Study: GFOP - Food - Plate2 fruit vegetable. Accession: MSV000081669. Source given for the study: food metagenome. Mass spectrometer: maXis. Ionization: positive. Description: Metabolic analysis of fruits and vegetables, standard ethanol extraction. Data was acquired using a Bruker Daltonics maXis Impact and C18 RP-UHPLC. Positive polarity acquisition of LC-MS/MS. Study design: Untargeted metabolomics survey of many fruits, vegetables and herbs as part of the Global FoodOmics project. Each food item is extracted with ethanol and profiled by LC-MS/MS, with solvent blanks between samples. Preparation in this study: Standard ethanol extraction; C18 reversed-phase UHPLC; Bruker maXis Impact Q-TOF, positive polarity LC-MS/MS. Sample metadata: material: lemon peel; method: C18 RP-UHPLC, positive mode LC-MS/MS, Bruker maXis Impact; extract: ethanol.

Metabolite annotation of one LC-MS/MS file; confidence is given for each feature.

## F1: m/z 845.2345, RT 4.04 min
0-10%: 145.050 [C6H9O4+]	271.081	379.093	187.060	109.029	205.070	415.124	253.071	289.091. 10-40%: 378.090	127.039 [C6H7O3+]. 40-100%: 377.086 [C18H17O9+].
Composition C36H45O23+; not identified further.

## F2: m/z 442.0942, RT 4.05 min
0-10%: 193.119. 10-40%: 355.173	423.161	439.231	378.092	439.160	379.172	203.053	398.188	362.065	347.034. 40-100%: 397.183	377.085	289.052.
No annotation.

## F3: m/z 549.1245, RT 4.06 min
0-10%: 314.075. 10-40%: 325.071 [C18H13O6+]	344.084	549.121 [C25H25O14+ precursor]	127.039 [C6H7O3+]	469.113 [C24H21O10+ (loss of CH4O4)]	367.082	427.101 [C22H19O9+]	373.093 [C19H17O8+]	409.092 [C22H17O8+]	145.050 [C6H9O4+]	531.114 [C25H23O13+ (loss of H2O)]. 40-100%: 343.082 [C18H15O7+]	313.072.
C25H25O14+; most likely C25H24O14 as [M+H]+. No structure assigned.

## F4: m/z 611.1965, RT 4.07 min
0-10%: 177.054 [C10H9O3+]	463.124	263.055 [C13H11O6+]	195.028 [C9H7O5+]	129.055 [C6H9O3+]	85.029 [C4H5O2+]	345.097 [C18H17O7+]	305.092	179.034 [C9H7O4+]. 10-40%: 304.089	153.018 [C7H5O4+]	302.074. 40-100%: 303.086 [C16H15O6+]	301.070 [C16H13O6+].
Formula C28H34O15, ion [M+H]+. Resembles Hesperidin (COc1ccc(C2CC(=O)c3c(O)cc(OC4OC(COC5OC(C)C(O)C(O)C5O)C(O)C(O)C4O)cc3O2)cc1O) but not peak for peak; possibly an isomer. The isomer Neohesperidin (COc1ccc(C2CC(=O)c3c(O)cc(OC4OC(CO)C(O)C(O)C4OC4OC(C)C(O)C(O)C4O)cc3O2)cc1O) fits about as well. (Phenylpropanoids and polyketides > Flavonoids)

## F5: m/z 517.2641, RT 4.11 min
10-40%: 515.207	103.039 [C4H7O3+]	209.155	337.105	85.029 [C4H5O2+]	191.145	163.060 [C6H11O5+]	191.069 [C11H11O3+]	307.099	173.133 [C13H17+]	289.090	187.058. 40-100%: 127.039 [C6H7O3+]	145.050 [C6H9O4+].
Composition C25H41O11+; not identified further.
